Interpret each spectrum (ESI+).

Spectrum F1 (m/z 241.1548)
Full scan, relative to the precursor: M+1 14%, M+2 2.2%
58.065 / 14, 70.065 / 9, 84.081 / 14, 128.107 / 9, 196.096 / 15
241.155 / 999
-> Ion formula C12H21N2O3+; adduct and structure open. Class: Carboxylic acids and derivatives. (p = 1.00). It comes off at 111 s. Energy setting: 30.
Candidates, with the chance of each: N,N-dimethyl-prolyl-proline, C[N+]1(C)CCCC1C(=O)N1CCCC1C(=O)O as [M]+ 30%; CN(C)CCC=CC(=O)N1CCCC1C(=O)O as [M+H]+ (in silico) 3%; other 67%
Annotated peaks: 241.155 = C12H21N2O3+ (precursor); 196.096 = C10H14NO3+ loss of C2H7N; 128.107 = C7H14NO+ loss of C5H7NO2; 84.081 = C5H10N+ loss of C7H11NO3; 70.065 = C4H8N+ loss of C8H13NO3; 58.065 = C3H8N+ loss of C9H13NO3

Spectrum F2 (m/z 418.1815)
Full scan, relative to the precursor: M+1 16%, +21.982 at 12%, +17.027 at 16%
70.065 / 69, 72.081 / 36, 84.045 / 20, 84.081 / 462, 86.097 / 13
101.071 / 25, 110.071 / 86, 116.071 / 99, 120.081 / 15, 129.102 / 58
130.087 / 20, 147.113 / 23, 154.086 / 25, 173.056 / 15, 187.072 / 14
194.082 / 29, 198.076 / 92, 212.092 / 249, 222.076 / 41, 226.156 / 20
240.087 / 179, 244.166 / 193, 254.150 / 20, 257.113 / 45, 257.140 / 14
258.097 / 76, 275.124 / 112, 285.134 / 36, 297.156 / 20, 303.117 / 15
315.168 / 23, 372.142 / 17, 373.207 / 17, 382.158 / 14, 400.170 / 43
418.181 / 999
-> Likely formula C17H27N3O9 ([M+H]+, ion C17H28N3O9+). (p = 0.97). It comes off at 128 s. Energy setting: 30.
Annotated peaks: 418.181 = C17H28N3O9+ (precursor); 285.134 = C14H21O6+ loss of C3H7N3O3; 275.124 = C11H19N2O6+ loss of C6H9NO3; 258.097 = C11H16NO6+ loss of C6H12N2O3; 257.113 = C11H17N2O5+ loss of C6H11NO4; 254.150 = C12H20N3O3+ loss of C5H8O6; 244.166 = C11H22N3O3+ loss of C6H6O6; 240.087 = C11H14NO5+ loss of C6H14N2O4; 226.156 = C11H20N3O2+ loss of C6H8O7; 222.076 = C11H12NO4+ loss of C6H16N2O5; 212.092 = C10H14NO4+; 198.076 = C9H12NO4+; 194.082 = C10H12NO3+; 154.086 = C8H12NO2+; 147.113 = C6H15N2O2+; 130.087 = C6H12NO2+; 129.102 = C6H13N2O+; 116.071 = C5H10NO2+; 110.071 = C5H8N3+; 101.071 = C4H9N2O+; 84.081 = C5H10N+; 84.045 = C4H6NO+; 72.081 = C4H10N+; 70.065 = C4H8N+

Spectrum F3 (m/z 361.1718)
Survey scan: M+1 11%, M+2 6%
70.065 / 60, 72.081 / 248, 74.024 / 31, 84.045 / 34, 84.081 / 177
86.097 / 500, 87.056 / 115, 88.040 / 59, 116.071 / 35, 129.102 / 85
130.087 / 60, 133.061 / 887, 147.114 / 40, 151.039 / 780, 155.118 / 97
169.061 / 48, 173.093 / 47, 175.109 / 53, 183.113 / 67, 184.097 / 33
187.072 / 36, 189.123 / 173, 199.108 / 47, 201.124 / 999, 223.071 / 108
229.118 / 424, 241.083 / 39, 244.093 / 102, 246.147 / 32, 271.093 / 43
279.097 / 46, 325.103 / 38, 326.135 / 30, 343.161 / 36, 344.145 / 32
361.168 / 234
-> Likely formula C14H24N4O7 ([M+H]+, ion C14H25N4O7+). (p = 0.96). It comes off at 127 s. Energy setting: 30.
Annotated peaks: 279.097 = C13H15N2O5+ loss of CH10N2O2; 271.093 = C11H15N2O6+ loss of C3H10N2O; 244.093 = C9H14N3O5+ loss of C5H11NO2; 229.118 = C10H17N2O4+ loss of C4H8N2O3; 201.124 = C9H17N2O3+ loss of C5H8N2O4; 199.108 = C9H15N2O3+ loss of C5H10N2O4; 189.123 = C8H17N2O3+ loss of C6H8N2O4; 183.113 = C9H15N2O2+ loss of C5H10N2O5; 175.109 = C7H15N2O3+ loss of C7H10N2O4; 173.093 = C7H13N2O3+ loss of C7H12N2O4; 169.061 = C7H9N2O3+ loss of C7H16N2O4; 155.118 = C8H15N2O+; 151.039 = C8H7O3+; 147.114 = C6H15N2O2+; 133.061 = C4H9N2O3+; 130.087 = C6H12NO2+; 129.102 = C6H13N2O+; 88.040 = C3H6NO2+; 87.056 = C3H7N2O+; 86.097 = C5H12N+; 84.081 = C5H10N+; 72.081 = C4H10N+; 70.065 = C4H8N+

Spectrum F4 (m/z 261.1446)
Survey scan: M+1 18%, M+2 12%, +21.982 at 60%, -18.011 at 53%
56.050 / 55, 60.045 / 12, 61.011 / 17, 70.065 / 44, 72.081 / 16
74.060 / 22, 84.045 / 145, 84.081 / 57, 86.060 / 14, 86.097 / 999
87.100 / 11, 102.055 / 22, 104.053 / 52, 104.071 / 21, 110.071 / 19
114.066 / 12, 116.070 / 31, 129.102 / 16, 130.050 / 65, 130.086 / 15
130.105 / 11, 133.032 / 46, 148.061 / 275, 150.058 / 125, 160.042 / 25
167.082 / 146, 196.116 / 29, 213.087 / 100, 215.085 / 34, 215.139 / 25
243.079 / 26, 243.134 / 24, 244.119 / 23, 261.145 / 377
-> [M+H]+ of C11H20N2O5. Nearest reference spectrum Leu-Glu, CC(C)CC(N)C(=O)NC(CCC(=O)O)C(=O)O; the fit is partial, so an isomer is as likely. It comes off at 122 s. Energy setting: 30.
Annotated peaks: 261.145 = C11H21N2O5+ (precursor); 243.134 = C11H19N2O4+ loss of H2O; 215.139 = C10H19N2O3+ loss of CH2O2; 148.061 = C5H10NO4+ loss of C6H11NO; 130.086 = C6H12NO2+ loss of C5H9NO3; 130.050 = C5H8NO3+ loss of C6H13NO2; 129.102 = C6H13N2O+ loss of C5H8O4; 116.070 = C5H10NO2+ loss of C6H11NO3; 102.055 = C4H8NO2+ loss of C7H13NO3; 86.097 = C5H12N+ loss of C6H9NO5; 84.081 = C5H10N+ loss of C6H11NO5; 84.045 = C4H6NO+ loss of C7H15NO4; 72.081 = C4H10N+ loss of C7H11NO5; 70.065 = C4H8N+ loss of C7H13NO5; 60.045 = C2H6NO+

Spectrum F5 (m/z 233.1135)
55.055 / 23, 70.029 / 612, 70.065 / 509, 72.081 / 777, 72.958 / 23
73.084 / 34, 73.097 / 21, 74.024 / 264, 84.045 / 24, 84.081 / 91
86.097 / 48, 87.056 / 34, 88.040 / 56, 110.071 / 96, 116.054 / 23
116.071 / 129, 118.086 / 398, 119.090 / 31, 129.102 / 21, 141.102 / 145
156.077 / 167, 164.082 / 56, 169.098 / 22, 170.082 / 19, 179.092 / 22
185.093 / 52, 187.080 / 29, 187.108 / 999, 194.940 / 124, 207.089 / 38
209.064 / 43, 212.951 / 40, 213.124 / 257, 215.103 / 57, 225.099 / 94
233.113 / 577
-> Likely formula C9H16N2O5 ([M+H]+, ion C9H17N2O5+). (p = 0.95). It comes off at 119 s. Energy setting: 30.
Candidates for C9H16N2O5 [M+H]+, with the chance of each: CC(C)C(NC(=O)CC(N)C(=O)O)C(=O)O 46%; Aspartyl-Valine, CC(C)C(NC(=O)C(N)CC(=O)O)C(=O)O 17%; other 37%
Annotated peaks: 233.113 = C9H17N2O5+ (precursor); 215.103 = C9H15N2O4+ loss of H2O; 187.108 = C8H15N2O3+ loss of CH2O2; 185.093 = C8H13N2O3+ loss of CH4O2; 141.102 = C7H13N2O+ loss of C2H4O4; 118.086 = C5H12NO2+ loss of C4H5NO3; 116.071 = C5H10NO2+ loss of C4H7NO3; 88.040 = C3H6NO2+ loss of C6H11NO3; 86.097 = C5H12N+ loss of C4H5NO5; 84.081 = C5H10N+ loss of C4H7NO5; 74.024 = C2H4NO2+ loss of C7H13NO3; 72.081 = C4H10N+ loss of C5H7NO5; 70.065 = C4H8N+ loss of C5H9NO5; 70.029 = C3H4NO+ loss of C6H13NO4

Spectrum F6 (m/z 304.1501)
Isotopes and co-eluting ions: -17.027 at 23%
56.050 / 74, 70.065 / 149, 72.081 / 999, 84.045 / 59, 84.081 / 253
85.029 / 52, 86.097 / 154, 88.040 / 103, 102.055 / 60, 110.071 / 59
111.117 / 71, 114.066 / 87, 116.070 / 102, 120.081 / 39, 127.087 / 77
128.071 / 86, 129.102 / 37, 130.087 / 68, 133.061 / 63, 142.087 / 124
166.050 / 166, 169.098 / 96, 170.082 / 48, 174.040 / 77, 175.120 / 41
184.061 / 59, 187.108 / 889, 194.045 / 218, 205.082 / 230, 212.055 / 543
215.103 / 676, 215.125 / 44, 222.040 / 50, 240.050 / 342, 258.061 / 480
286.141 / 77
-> Likely formula C12H21N3O6 ([M+H]+, ion C12H22N3O6+). Class: Polypeptides. (p = 0.97). It comes off at 114 s. Energy setting: 30.
Annotated peaks: 286.141 = C12H20N3O5+ loss of H2O; 215.103 = C9H15N2O4+ loss of C3H7NO2; 212.055 = C9H10NO5+ loss of C3H12N2O; 205.082 = C7H13N2O5+ loss of C5H9NO; 194.045 = C9H8NO4+ loss of C3H14N2O2; 187.108 = C8H15N2O3+ loss of C4H7NO3; 184.061 = C8H10NO4+ loss of C4H12N2O2; 174.040 = C6H8NO5+ loss of C6H14N2O; 169.098 = C8H13N2O2+ loss of C4H9NO4; 166.050 = C8H8NO3+ loss of C4H14N2O3; 142.087 = C7H12NO2+ loss of C5H10N2O4; 133.061 = C4H9N2O3+ loss of C8H13NO3; 130.087 = C6H12NO2+ loss of C6H10N2O4; 128.071 = C6H10NO2+ loss of C6H12N2O4; 127.087 = C6H11N2O+ loss of C6H11NO5; 116.070 = C5H10NO2+ loss of C7H12N2O4; 114.066 = C4H8N3O+ loss of C8H14O5; 111.117 = C8H15+ loss of C4H7N3O6; 110.071 = C5H8N3+ loss of C7H14O6; 102.055 = C4H8NO2+; 88.040 = C3H6NO2+; 86.097 = C5H12N+; 85.029 = C4H5O2+; 84.081 = C5H10N+; 84.045 = C4H6NO+; 72.081 = C4H10N+; 70.065 = C4H8N+; 56.050 = C3H6N+

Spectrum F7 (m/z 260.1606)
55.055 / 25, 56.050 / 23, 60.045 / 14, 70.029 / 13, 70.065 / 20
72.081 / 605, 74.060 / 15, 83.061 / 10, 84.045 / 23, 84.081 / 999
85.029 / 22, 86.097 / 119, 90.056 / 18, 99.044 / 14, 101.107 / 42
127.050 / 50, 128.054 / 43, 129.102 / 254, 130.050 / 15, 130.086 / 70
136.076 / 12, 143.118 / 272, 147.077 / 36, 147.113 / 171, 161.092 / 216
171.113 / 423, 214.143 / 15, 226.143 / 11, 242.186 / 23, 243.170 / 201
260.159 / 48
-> Likely formula C11H21N3O4 ([M+H]+, ion C11H22N3O4+). (p = 0.97). It comes off at 113 s. Energy setting: 30.
Annotated peaks: 260.159 = C11H22N3O4+ (precursor); 171.113 = C8H15N2O2+ loss of C3H7NO2; 161.092 = C6H13N2O3+ loss of C5H9NO; 147.113 = C6H15N2O2+ loss of C5H7NO2; 143.118 = C7H15N2O+ loss of C4H7NO3; 130.086 = C6H12NO2+ loss of C5H10N2O2; 129.102 = C6H13N2O+ loss of C5H9NO3; 127.050 = C5H7N2O2+ loss of C6H15NO2; 101.107 = C5H13N2+ loss of C6H9NO4; 86.097 = C5H12N+ loss of C6H10N2O4; 84.081 = C5H10N+ loss of C6H12N2O4; 72.081 = C4H10N+ loss of C7H12N2O4

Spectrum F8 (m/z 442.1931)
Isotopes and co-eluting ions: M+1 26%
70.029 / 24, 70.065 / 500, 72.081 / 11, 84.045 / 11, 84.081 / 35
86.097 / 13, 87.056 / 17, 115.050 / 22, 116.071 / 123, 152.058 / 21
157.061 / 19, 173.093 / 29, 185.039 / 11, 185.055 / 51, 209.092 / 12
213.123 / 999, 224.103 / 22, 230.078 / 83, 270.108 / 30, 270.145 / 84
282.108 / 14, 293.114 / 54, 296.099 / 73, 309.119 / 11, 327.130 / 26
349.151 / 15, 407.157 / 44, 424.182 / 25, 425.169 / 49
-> Likely formula C18H27N5O8 ([M+H]+, ion C18H28N5O8+). (p = 0.99). It comes off at 118 s. Energy setting: 30.
Candidates for C18H27N5O8 [M+H]+, with the chance of each: NC(CC(=O)NCC(=O)O)C(=O)NCC(=O)N1CCCC1C(=O)N1CCCC1C(=O)O (in silico) 13%; NC(CC(=O)O)C(=O)NCC(=O)NCC(=O)N1CCCC1C(=O)N1CCCC1C(=O)O (in silico) 3%; other 84%
Annotated peaks: 407.157 = C18H23N4O7+ loss of H2O + NH3; 296.099 = C11H14N5O5+ loss of C7H14O3; 293.114 = C14H17N2O5+ loss of C4H11N3O3; 270.145 = C12H20N3O4+ loss of C6H8N2O4; 230.078 = C8H12N3O5+; 213.123 = C10H17N2O3+; 185.055 = C7H9N2O4+; 116.071 = C5H10NO2+; 70.065 = C4H8N+

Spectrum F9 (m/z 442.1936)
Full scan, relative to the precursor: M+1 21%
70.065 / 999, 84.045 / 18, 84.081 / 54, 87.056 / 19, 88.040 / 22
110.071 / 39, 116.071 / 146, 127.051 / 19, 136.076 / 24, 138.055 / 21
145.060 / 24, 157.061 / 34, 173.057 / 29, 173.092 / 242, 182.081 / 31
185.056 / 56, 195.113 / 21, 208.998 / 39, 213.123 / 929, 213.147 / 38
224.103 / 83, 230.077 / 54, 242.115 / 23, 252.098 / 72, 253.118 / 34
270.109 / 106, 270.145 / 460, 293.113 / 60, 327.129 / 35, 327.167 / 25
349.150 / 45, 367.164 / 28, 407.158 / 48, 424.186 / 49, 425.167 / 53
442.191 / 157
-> Likely formula C18H27N5O8 ([M+H]+, ion C18H28N5O8+). (p = 0.99). It comes off at 128 s. Energy setting: 30.
Candidates for C18H27N5O8 [M+H]+, with the chance of each: NC(CC(=O)NCC(=O)O)C(=O)NCC(=O)N1CCCC1C(=O)N1CCCC1C(=O)O (in silico) 13%; NC(CC(=O)O)C(=O)NCC(=O)NCC(=O)N1CCCC1C(=O)N1CCCC1C(=O)O (in silico) 3%; other 84%
Annotated peaks: 442.191 = C18H28N5O8+ (precursor); 425.167 = C18H25N4O8+ loss of NH3; 349.150 = C16H21N4O5+ loss of C2H7NO3; 293.113 = C14H17N2O5+ loss of C4H11N3O3; 270.145 = C12H20N3O4+ loss of C6H8N2O4; 270.109 = C11H16N3O5+ loss of C7H12N2O3; 252.098 = C11H14N3O4+ loss of C7H14N2O4; 230.077 = C8H12N3O5+; 224.103 = C10H14N3O3+; 213.123 = C10H17N2O3+; 185.056 = C7H9N2O4+; 173.092 = C7H13N2O3+; 116.071 = C5H10NO2+; 84.081 = C5H10N+; 70.065 = C4H8N+

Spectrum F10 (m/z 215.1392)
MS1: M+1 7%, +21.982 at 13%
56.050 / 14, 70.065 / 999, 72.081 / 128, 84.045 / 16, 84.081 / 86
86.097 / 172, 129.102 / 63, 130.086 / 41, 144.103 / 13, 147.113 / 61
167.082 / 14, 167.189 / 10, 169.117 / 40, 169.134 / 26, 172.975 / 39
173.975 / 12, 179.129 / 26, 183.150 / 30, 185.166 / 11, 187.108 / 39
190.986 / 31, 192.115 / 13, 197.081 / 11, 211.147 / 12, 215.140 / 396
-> [M+H]+ of C10H18N2O3. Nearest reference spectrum H-Pro-Val-OH, CC(C)C(NC(=O)C1CCCN1)C(=O)O; the fit is partial, so an isomer is as likely. It comes off at 122 s. Energy setting: 30.
Annotated peaks: 215.140 = C10H19N2O3+ (precursor); 169.134 = C9H17N2O+ loss of CH2O2; 147.113 = C6H15N2O2+ loss of C4H4O; 130.086 = C6H12NO2+ loss of C4H7NO; 129.102 = C6H13N2O+ loss of C4H6O2; 86.097 = C5H12N+ loss of C5H7NO3; 84.081 = C5H10N+ loss of C5H9NO3; 84.045 = C4H6NO+ loss of C6H13NO2; 72.081 = C4H10N+ loss of C6H9NO3; 70.065 = C4H8N+ loss of C6H11NO3

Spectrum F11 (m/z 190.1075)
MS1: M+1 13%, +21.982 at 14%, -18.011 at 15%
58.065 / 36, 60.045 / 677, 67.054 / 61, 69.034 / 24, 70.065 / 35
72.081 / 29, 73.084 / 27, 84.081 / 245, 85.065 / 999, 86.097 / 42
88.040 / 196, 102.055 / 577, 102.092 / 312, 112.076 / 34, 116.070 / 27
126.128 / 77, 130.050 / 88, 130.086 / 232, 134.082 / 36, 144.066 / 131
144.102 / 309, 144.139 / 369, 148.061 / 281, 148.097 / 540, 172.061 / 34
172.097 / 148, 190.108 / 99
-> Ion formula C8H16NO4+; adduct and structure open. Class: Carboxylic acids and derivatives. (p = 1.00). It comes off at 129 s. Energy setting: 30.
Annotated peaks: 190.108 = C8H16NO4+ (precursor); 172.097 = C8H14NO3+ loss of H2O; 148.097 = C6H14NO3+ loss of C2H2O; 148.061 = C5H10NO4+ loss of C3H6; 144.102 = C7H14NO2+ loss of CH2O2; 144.066 = C6H10NO3+ loss of C2H6O; 130.086 = C6H12NO2+ loss of C2H4O2; 130.050 = C5H8NO3+ loss of C3H8O; 102.092 = C5H12NO+ loss of C3H4O3; 102.055 = C4H8NO2+ loss of C4H8O2; 88.040 = C3H6NO2+ loss of C5H10O2; 86.097 = C5H12N+ loss of C3H4O4; 85.065 = C5H9O+ loss of C3H7NO3; 84.081 = C5H10N+ loss of C3H6O4; 67.054 = C5H7+ loss of C3H9NO4; 60.045 = C2H6NO+ loss of C6H10O3

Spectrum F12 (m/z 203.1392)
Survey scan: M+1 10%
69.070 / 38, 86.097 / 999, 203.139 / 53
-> Likely formula C9H18N2O3 ([M+H]+, ion C9H19N2O3+). Class: Carboxylic acids and derivatives. (p = 0.99). It comes off at 118 s. Energy setting: 30.
Candidates for C9H18N2O3 [M+H]+, with the chance of each: Ala-Ile, CCC(C)C(NC(=O)C(C)N)C(=O)O 24%; Ala-Leu, CC(C)CC(NC(=O)C(C)N)C(=O)O 4%; other 72%
Annotated peaks: 203.139 = C9H19N2O3+ (precursor); 86.097 = C5H12N+ loss of C4H7NO3

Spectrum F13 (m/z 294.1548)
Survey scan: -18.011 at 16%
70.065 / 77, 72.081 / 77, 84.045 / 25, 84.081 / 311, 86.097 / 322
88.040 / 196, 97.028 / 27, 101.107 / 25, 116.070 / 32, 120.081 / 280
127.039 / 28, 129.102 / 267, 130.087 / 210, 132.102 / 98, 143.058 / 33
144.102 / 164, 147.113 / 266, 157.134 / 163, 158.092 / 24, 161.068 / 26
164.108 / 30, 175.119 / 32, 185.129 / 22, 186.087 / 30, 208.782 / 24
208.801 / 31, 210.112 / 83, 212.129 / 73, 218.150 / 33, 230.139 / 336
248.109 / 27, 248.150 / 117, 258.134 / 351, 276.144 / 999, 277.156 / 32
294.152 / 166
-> Likely formula C12H23NO7 ([M+H]+, ion C12H24NO7+). (p = 0.99). It comes off at 118 s. Energy setting: 30.
Candidates for C12H23NO7 [M+H]+, with the chance of each: CC(C)CC(NCC(=O)C(O)C(O)C(O)CO)C(=O)O 7%; CC(C)CC(NC(C=O)C(O)C(O)C(O)CO)C(=O)O 5%; other 88%
Annotated peaks: 294.152 = C12H24NO7+ (precursor); 276.144 = C12H22NO6+ loss of H2O; 258.134 = C12H20NO5+ loss of 2 H2O; 248.150 = C11H22NO5+ loss of CH2O2; 230.139 = C11H20NO4+ loss of CH2O2 + H2O; 212.129 = C11H18NO3+ loss of CH6O4; 210.112 = C11H16NO3+ loss of CH8O4; 144.102 = C7H14NO2+ loss of C5H10O5; 132.102 = C6H14NO2+ loss of C6H10O5; 130.087 = C6H12NO2+ loss of C6H12O5; 120.081 = C8H10N+ loss of C4H14O7; 88.040 = C3H6NO2+; 86.097 = C5H12N+; 84.081 = C5H10N+; 72.081 = C4H10N+; 70.065 = C4H8N+

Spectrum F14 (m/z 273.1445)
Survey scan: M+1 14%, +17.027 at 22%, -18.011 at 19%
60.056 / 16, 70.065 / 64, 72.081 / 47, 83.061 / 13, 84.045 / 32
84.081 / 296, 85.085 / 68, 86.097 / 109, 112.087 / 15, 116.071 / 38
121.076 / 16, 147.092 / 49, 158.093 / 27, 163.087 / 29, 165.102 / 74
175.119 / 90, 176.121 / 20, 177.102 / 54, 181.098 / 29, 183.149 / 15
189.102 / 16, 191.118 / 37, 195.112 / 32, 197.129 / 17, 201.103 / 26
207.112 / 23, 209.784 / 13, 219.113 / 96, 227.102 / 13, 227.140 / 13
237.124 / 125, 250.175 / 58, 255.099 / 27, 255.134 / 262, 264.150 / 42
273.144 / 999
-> Likely formula C12H20N2O5 ([M+H]+, ion C12H21N2O5+). (p = 0.94). It comes off at 110 s. Energy setting: 30.
Annotated peaks: 273.144 = C12H21N2O5+ (precursor); 255.134 = C12H19N2O4+ loss of H2O; 237.124 = C12H17N2O3+ loss of 2 H2O; 227.140 = C11H19N2O3+ loss of CH2O2; 227.102 = C10H15N2O4+ loss of C2H6O; 219.113 = C12H15N2O2+ loss of 3 H2O; 207.112 = C11H15N2O2+ loss of CH6O3; 201.103 = C12H13N2O+ loss of H8O4; 197.129 = C10H17N2O2+ loss of C2H4O3; 195.112 = C10H15N2O2+ loss of C2H6O3; 191.118 = C11H15N2O+ loss of CH6O4; 189.102 = C11H13N2O+ loss of CH8O4; 183.149 = C10H19N2O+ loss of C2H2O4; 181.098 = C9H13N2O2+ loss of C3H8O3; 177.102 = C10H13N2O+ loss of C2H8O4; 165.102 = C9H13N2O+ loss of C3H8O4; 163.087 = C9H11N2O+ loss of C3H10O4; 147.092 = C9H11N2+ loss of C3H10O5; 121.076 = C7H9N2+ loss of C5H12O5; 116.071 = C5H10NO2+ loss of C7H11NO3; 86.097 = C5H12N+ loss of C7H9NO5; 84.081 = C5H10N+ loss of C7H11NO5; 84.045 = C4H6NO+ loss of C8H15NO4; 83.061 = C4H7N2+ loss of C8H14O5; 72.081 = C4H10N+; 70.065 = C4H8N+

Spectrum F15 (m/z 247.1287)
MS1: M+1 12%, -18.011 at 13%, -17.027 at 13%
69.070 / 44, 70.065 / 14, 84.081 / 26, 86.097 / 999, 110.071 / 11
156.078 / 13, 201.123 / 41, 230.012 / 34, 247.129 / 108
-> Likely formula C10H18N2O5 ([M+H]+, ion C10H19N2O5+). Class: Carboxylic acids and derivatives. (p = 0.99). It comes off at 114 s. Energy setting: 30.
Candidates for C10H18N2O5 [M+H]+, with the chance of each: Ile-Asp, CCC(C)C(N)C(=O)NC(CC(=O)O)C(=O)O 46%; Leu-Asp, CC(C)CC(N)C(=O)NC(CC(=O)O)C(=O)O 6%; other 48%
Annotated peaks: 247.129 = C10H19N2O5+ (precursor); 201.123 = C9H17N2O3+ loss of CH2O2; 86.097 = C5H12N+ loss of C5H7NO5; 69.070 = C5H9+ loss of C5H10N2O5

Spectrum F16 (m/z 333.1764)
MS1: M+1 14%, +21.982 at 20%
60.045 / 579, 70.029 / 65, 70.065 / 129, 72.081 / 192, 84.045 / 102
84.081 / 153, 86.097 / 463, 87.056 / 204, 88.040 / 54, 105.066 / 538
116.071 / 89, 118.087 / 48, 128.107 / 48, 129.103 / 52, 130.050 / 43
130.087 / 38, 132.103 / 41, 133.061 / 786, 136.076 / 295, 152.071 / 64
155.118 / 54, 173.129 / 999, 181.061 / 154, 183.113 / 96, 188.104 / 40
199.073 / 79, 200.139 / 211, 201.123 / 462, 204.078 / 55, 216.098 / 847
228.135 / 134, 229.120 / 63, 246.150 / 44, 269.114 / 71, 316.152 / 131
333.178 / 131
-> Likely formula C13H24N4O6 ([M+H]+, ion C13H25N4O6+). (p = 0.95). It comes off at 116 s. Energy setting: 30.
Annotated peaks: 333.178 = C13H25N4O6+ (precursor); 269.114 = C12H17N2O5+ loss of CH8N2O; 228.135 = C10H18N3O3+ loss of C3H7NO3; 216.098 = C8H14N3O4+ loss of C5H11NO2; 201.123 = C9H17N2O3+ loss of C4H8N2O3; 200.139 = C9H18N3O2+ loss of C4H7NO4; 183.113 = C9H15N2O2+ loss of C4H10N2O4; 181.061 = C8H9N2O3+ loss of C5H16N2O3; 173.129 = C8H17N2O2+ loss of C5H8N2O4; 155.118 = C8H15N2O+ loss of C5H10N2O5; 152.071 = C8H10NO2+ loss of C5H15N3O4; 136.076 = C8H10NO+ loss of C5H15N3O5; 133.061 = C4H9N2O3+; 132.103 = C6H14NO2+; 130.050 = C5H8NO3+; 129.103 = C6H13N2O+; 128.107 = C7H14NO+; 118.087 = C5H12NO2+; 116.071 = C5H10NO2+; 105.066 = C3H9N2O2+; 88.040 = C3H6NO2+; 87.056 = C3H7N2O+; 86.097 = C5H12N+; 84.081 = C5H10N+; 84.045 = C4H6NO+; 72.081 = C4H10N+; 70.065 = C4H8N+; 70.029 = C3H4NO+; 60.045 = C2H6NO+

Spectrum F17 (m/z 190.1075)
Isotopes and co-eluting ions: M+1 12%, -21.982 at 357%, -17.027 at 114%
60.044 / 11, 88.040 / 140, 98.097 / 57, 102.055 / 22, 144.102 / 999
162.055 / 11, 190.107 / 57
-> Ion formula C8H16NO4+; adduct and structure open. Class: Carboxylic acids and derivatives. (p = 1.00). It comes off at 120 s. Energy setting: 30.
Annotated peaks: 190.107 = C8H16NO4+ (precursor); 144.102 = C7H14NO2+ loss of CH2O2; 98.097 = C6H12N+ loss of C2H4O4; 88.040 = C3H6NO2+ loss of C5H10O2

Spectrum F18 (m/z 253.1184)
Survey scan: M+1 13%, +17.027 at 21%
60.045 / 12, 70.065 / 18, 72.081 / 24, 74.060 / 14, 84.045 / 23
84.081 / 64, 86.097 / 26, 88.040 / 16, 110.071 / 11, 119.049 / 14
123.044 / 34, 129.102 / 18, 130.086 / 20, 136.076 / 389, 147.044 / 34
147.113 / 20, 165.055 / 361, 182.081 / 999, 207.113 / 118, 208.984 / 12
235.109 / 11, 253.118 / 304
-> Level 3: related to the [M+H]+ ion of Gly-Tyr, NCC(O)=NC(Cc1ccc(O)cc1)C(=O)O, with +CH2 (+14.0157 Da). Ion C12H17N2O4+, neutral C12H16N2O4. Likely change: one more CH2 (methylated form or homolog). The formula is firmer than the structure. It comes off at 128 s. Energy setting: 30.
Annotated peaks: 253.118 = C12H17N2O4+ (precursor); 207.113 = C11H15N2O2+ loss of CH2O2; 182.081 = C9H12NO3+ loss of C3H5NO; 165.055 = C9H9O3+ loss of C3H8N2O; 147.044 = C9H7O2+ loss of C3H10N2O2; 136.076 = C8H10NO+ loss of C4H7NO3; 130.086 = C6H12NO2+ loss of C6H5NO2; 129.102 = C6H13N2O+ loss of C6H4O3; 123.044 = C7H7O2+ loss of C5H10N2O2; 119.049 = C8H7O+ loss of C4H10N2O3; 86.097 = C5H12N+ loss of C7H5NO4; 84.081 = C5H10N+ loss of C7H7NO4; 72.081 = C4H10N+ loss of C8H7NO4; 70.065 = C4H8N+ loss of C8H9NO4

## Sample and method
Mass spectrometer: Thermo Q Exactive Orbitrap
Run type: pooled QC
This injection: chromatography: Reversed phase; Thermo Hypersil GOLD aQ (100 x 2.1mm,1.9um); material: Feces
Data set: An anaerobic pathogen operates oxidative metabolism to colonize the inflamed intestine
